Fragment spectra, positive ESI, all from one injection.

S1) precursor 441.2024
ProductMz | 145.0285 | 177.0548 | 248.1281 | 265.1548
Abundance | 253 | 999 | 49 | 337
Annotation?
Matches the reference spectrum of Diferuloyl putrescine. Formula C24H28N2O6, ion [M+H]+, structure c1(C=CC(=O)NCCCCNC(=O)C=Cc2ccc(O)c(OC)c2)ccc(O)c(OC)c1. Retention time: 250 s.
Assigned peaks: m/z 145.0285 C9H5O2+; m/z 177.0548 C10H9O3+ feruloyl acylium; m/z 248.1281 C14H18NO3+ (piece *CCCCNC(=O)C=Cc1ccc(O)c(OC)c1); m/z 265.1548 C14H21N2O3+ (piece *NCCCCNC(=O)C=Cc1ccc(O)c(OC)c1)

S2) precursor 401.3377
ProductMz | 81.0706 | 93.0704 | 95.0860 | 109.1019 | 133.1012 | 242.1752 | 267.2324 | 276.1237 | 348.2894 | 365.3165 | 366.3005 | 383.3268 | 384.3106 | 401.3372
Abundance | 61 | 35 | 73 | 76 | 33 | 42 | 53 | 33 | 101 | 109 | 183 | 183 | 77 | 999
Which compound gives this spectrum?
Likely formula C22H44N2O4 ([M+H]+, ion C22H45N2O4+). Retention time: 256 s.
Assigned peaks: m/z 81.0706 C6H9+; m/z 93.0704 C7H9+; m/z 95.0860 C7H11+; m/z 109.1019 C8H13+; m/z 133.1012 C10H13+; m/z 242.1752 C13H24NO3+; m/z 267.2324 C17H31O2+; m/z 365.3165 C22H41N2O2+ (loss of 2 H2O); m/z 366.3005 C22H40NO3+ (loss of H2O + NH3); m/z 383.3268 C22H43N2O3+ (loss of H2O); m/z 384.3106 C22H42NO4+ (loss of NH3); m/z 401.3372 C22H45N2O4+ precursor

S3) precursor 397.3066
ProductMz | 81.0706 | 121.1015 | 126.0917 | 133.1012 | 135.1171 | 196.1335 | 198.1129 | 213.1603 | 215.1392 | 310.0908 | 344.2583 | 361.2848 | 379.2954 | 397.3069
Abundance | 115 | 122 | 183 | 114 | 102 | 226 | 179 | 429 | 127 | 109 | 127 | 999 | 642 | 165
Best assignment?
Ion C22H41N2O4+; neutral C22H40N2O4, RDBE 4; structure open. Retention time: 260 s.
Assigned peaks: m/z 81.0706 C6H9+; m/z 126.0917 C7H12NO+; m/z 133.1012 C10H13+; m/z 135.1171 C10H15+; m/z 196.1335 C11H18NO2+; m/z 198.1129 C10H16NO3+; m/z 213.1603 C11H21N2O2+; m/z 215.1392 C10H19N2O3+; m/z 344.2583 C22H34NO2+ (loss of 2 H2O + NH3); m/z 361.2848 C22H37N2O2+ (loss of 2 H2O); m/z 379.2954 C22H39N2O3+ (loss of H2O); m/z 397.3069 C22H41N2O4+ precursor

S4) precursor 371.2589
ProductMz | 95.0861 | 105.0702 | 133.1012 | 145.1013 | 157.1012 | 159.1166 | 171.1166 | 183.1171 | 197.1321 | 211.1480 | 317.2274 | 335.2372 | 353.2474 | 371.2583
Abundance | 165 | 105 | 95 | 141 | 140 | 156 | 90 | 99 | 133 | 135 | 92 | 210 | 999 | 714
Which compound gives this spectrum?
The ion is C24H35O3+. Likely class: Steroids and steroid derivatives. Retention time: 262 s.
Assigned peaks: m/z 95.0861 C7H11+; m/z 105.0702 C8H9+; m/z 133.1012 C10H13+; m/z 145.1013 C11H13+; m/z 157.1012 C12H13+; m/z 159.1166 C12H15+; m/z 171.1166 C13H15+; m/z 183.1171 C14H15+; m/z 197.1321 C15H17+; m/z 211.1480 C16H19+; m/z 317.2274 C24H29+ (loss of 3 H2O); m/z 335.2372 C24H31O+ (loss of 2 H2O); m/z 353.2474 C24H33O2+ (loss of H2O); m/z 371.2583 C24H35O3+ precursor

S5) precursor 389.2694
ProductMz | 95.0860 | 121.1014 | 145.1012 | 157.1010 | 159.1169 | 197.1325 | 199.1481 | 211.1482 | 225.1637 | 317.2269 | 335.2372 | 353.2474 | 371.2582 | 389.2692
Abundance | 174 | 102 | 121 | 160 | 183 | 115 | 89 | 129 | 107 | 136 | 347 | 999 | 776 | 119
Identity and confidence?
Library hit: 3alpha,6beta,7beta,12alpha-Tetrahydroxy-5beta-cholan-24-oic Acid; C24H40O6; [M+H-2H2O]+; CC(CCC(=O)O)C1CCC2C3C(O)C(O)C4CC(O)CCC4(C)C3CC(O)C12C. The spectrum does not separate it from 1beta-Hydroxycholic acid (CC(CCC(=O)O)C1CCC2C3C(O)CC4CC(O)CC(O)C4(C)C3CC(O)C12C). Compound class: Lipids and lipid-like molecules / Steroids and steroid derivatives. Retention time: 262 s.
Assigned peaks: m/z 95.0860 C7H11+; m/z 145.1012 C11H13+; m/z 157.1010 C12H13+; m/z 159.1169 C12H15+; m/z 197.1325 C15H17+; m/z 199.1481 C15H19+; m/z 211.1482 C16H19+; m/z 225.1637 C17H21+; m/z 317.2269 C24H29+ (loss of H8O4); m/z 335.2372 C24H31O+ (loss of 3 H2O); m/z 353.2474 C24H33O2+ (loss of 2 H2O); m/z 371.2582 C24H35O3+ (loss of H2O); m/z 389.2692 C24H37O4+ precursor

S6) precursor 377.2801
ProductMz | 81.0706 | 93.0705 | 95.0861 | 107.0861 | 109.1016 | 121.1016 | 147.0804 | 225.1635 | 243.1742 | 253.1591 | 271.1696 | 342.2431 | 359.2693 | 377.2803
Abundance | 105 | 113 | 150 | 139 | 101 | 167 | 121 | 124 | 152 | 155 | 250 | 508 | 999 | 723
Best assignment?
Ion formula probably C22H37N2O3+. Retention time: 263 s.
Assigned peaks: m/z 81.0706 C6H9+; m/z 93.0705 C7H9+; m/z 95.0861 C7H11+; m/z 107.0861 C8H11+; m/z 109.1016 C8H13+; m/z 147.0804 C10H11O+; m/z 243.1742 C17H23O+; m/z 342.2431 C22H32NO2+ (loss of H2O + NH3); m/z 359.2693 C22H35N2O2+ (loss of H2O); m/z 377.2803 C22H37N2O3+ precursor

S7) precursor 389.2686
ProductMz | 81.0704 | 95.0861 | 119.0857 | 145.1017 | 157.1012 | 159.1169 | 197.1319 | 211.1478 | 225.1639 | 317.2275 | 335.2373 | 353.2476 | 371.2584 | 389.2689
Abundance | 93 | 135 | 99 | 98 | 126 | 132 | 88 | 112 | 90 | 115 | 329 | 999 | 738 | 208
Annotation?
The ion is C24H37O4+. Likely class: Steroids and steroid derivatives. Retention time: 267 s.
Assigned peaks: m/z 81.0704 C6H9+; m/z 95.0861 C7H11+; m/z 119.0857 C9H11+; m/z 145.1017 C11H13+; m/z 157.1012 C12H13+; m/z 159.1169 C12H15+; m/z 211.1478 C16H19+; m/z 225.1639 C17H21+; m/z 317.2275 C24H29+ (loss of H8O4); m/z 335.2373 C24H31O+ (loss of 3 H2O); m/z 353.2476 C24H33O2+ (loss of 2 H2O); m/z 371.2584 C24H35O3+ (loss of H2O); m/z 389.2689 C24H37O4+ precursor

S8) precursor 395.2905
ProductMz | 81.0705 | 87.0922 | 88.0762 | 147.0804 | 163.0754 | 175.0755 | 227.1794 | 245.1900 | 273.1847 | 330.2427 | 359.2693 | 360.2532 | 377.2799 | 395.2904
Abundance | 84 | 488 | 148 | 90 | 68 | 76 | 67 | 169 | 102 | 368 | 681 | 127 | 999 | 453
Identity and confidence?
Likely formula C22H38N2O4 ([M+H]+, ion C22H39N2O4+). Retention time: 268 s.
Assigned peaks: m/z 81.0705 C6H9+; m/z 87.0922 C4H11N2+; m/z 88.0762 C4H10NO+; m/z 147.0804 C10H11O+; m/z 163.0754 C10H11O2+; m/z 175.0755 C11H11O2+; m/z 245.1900 C17H25O+; m/z 330.2427 C21H32NO2+ (loss of CH7NO2); m/z 359.2693 C22H35N2O2+ (loss of 2 H2O); m/z 360.2532 C22H34NO3+ (loss of H2O + NH3); m/z 377.2799 C22H37N2O3+ (loss of H2O); m/z 395.2904 C22H39N2O4+ precursor

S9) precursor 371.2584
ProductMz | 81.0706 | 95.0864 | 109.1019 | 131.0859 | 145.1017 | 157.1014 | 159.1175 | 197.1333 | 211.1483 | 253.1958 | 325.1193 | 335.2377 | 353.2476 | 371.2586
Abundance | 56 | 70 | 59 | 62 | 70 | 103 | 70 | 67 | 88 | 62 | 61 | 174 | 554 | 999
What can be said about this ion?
The ion is C24H35O3+. Likely class: Steroids and steroid derivatives. Retention time: 269 s.
Assigned peaks: m/z 81.0706 C6H9+; m/z 95.0864 C7H11+; m/z 109.1019 C8H13+; m/z 131.0859 C10H11+; m/z 145.1017 C11H13+; m/z 157.1014 C12H13+; m/z 159.1175 C12H15+; m/z 197.1333 C15H17+; m/z 211.1483 C16H19+; m/z 253.1958 C19H25+; m/z 335.2377 C24H31O+ (loss of 2 H2O); m/z 353.2476 C24H33O2+ (loss of H2O); m/z 371.2586 C24H35O3+ precursor

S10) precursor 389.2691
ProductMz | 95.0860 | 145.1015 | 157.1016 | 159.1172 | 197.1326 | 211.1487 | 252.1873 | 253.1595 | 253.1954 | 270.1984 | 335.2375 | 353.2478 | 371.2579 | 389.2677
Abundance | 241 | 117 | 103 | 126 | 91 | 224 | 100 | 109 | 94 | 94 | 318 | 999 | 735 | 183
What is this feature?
The ion is C24H37O4+. Likely class: Steroids and steroid derivatives. Retention time: 273 s.
Assigned peaks: m/z 95.0860 C7H11+; m/z 145.1015 C11H13+; m/z 157.1016 C12H13+; m/z 159.1172 C12H15+; m/z 197.1326 C15H17+; m/z 211.1487 C16H19+; m/z 252.1873 C19H24+•; m/z 253.1954 C19H25+; m/z 335.2375 C24H31O+ (loss of 3 H2O); m/z 353.2478 C24H33O2+ (loss of 2 H2O); m/z 371.2579 C24H35O3+ (loss of H2O); m/z 389.2677 C24H37O4+ precursor

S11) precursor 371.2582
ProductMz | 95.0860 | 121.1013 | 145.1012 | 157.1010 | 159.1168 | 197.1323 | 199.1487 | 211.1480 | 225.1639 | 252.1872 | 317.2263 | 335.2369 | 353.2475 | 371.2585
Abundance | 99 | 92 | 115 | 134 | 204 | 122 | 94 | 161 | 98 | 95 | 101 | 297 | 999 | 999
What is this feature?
The ion is C24H35O3+. Likely class: Steroids and steroid derivatives. Retention time: 275 s.
Assigned peaks: m/z 95.0860 C7H11+; m/z 145.1012 C11H13+; m/z 157.1010 C12H13+; m/z 159.1168 C12H15+; m/z 197.1323 C15H17+; m/z 199.1487 C15H19+; m/z 211.1480 C16H19+; m/z 225.1639 C17H21+; m/z 317.2263 C24H29+ (loss of 3 H2O); m/z 335.2369 C24H31O+ (loss of 2 H2O); m/z 353.2475 C24H33O2+ (loss of H2O); m/z 371.2585 C24H35O3+ precursor

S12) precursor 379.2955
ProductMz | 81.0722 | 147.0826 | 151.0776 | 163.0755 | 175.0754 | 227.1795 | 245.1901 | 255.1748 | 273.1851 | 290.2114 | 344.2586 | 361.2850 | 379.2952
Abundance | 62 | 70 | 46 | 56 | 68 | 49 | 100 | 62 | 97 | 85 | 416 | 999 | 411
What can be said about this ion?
The ion is C22H39N2O3+. Retention time: 276 s.
Assigned peaks: m/z 163.0755 C10H11O2+; m/z 175.0754 C11H11O2+; m/z 245.1901 C17H25O+; m/z 290.2114 C18H28NO2+ (loss of C4H11NO); m/z 344.2586 C22H34NO2+ (loss of H2O + NH3); m/z 361.2850 C22H37N2O2+ (loss of H2O); m/z 379.2952 C22H39N2O3+ precursor

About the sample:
Source: Mus musculus
Instrument: Q Exactive
Sample metadata: time: day 0; treatment: iron-supplemented diet (0.6% Fe); health: healthy; method: C18 reverse phase, ESI positive, Q Exactive, microflow; extract: methanol-water (4:1); material: feces
Data set: 09182020 Mouse diet study microflow
Accession: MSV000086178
